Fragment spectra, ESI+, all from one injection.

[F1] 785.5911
- vs, above 60% of base peak: 357.2787 [C24H37O2+]
- s, 25-60%: 184.0738
- m, 5-25%: 161.1332 [C12H17+], 339.2676 [C24H35O+], 355.2633, 358.2818, 373.2722, 375.2878
- w, below 5%: 135.1162 [C10H15+], 247.1701 [C16H23O2+], 337.2519, 356.2665
Formula C24H40O4, ion [2M+H]+. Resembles Deoxycholic acid (CC(CCC(=O)O)C1CCC2C3CCC4CC(O)CCC4(C)C3CC(O)C12C) but not peak for peak; possibly an isomer. The isomer CC(CCC(=O)O)C1CCC2C3CCC4CC(O)CC(O)C4(C)C3CCC12C fits about as well. Belongs to Lipids and lipid-like molecules > Steroids and steroid derivatives. Eluted at 177 s.

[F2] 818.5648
- vs, above 60% of base peak: 184.0739
- m, 5-25%: 146.9823 [C2H5NaO4P+], 185.0764, 635.4991, 636.4971, 757.5063, 759.4902, 816.5862, 818.5765 [precursor]
- w, below 5%: 86.0958 [C5H12N+]
Composition C45H82NNaO8P+; not identified further. Likely class: Glycerophospholipids. Another ion of the same compound would help confirm this. Estimated probability 0.96. Eluted at 361 s.

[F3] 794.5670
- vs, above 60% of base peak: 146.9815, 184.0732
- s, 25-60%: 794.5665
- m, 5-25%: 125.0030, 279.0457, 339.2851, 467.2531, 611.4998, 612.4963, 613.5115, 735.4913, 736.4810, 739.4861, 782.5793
Ion C45H81NO8P+, likely [M+H]+ of C45H80NO8P; structure open. Estimated probability 0.92. Eluted at 440 s.

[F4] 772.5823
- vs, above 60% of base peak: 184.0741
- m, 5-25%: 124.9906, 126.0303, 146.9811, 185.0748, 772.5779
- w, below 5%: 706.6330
Ion C43H83NO8P+, likely [M+H]+ of C43H82NO8P; structure open. Estimated probability 0.98. Eluted at 461 s.

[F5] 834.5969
- vs, above 60% of base peak: 184.0735
- m, 5-25%: 146.9809, 185.0779, 649.5151 [C36H74O7P+ loss of C12H11NO], 773.5049, 776.5081, 832.5869, 834.6031 [precursor]
- w, below 5%: 650.5180
Lipid PC 40:6 (C48H84NO8P, [M+H]+); chains and positions are not fixed. Estimated probability 0.94. Eluted at 478 s.

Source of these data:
Species: Mus musculus
MS platform: impact
This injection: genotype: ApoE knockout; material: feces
Project: ApoE-Knockout Mice Hypoxia Antibiotics
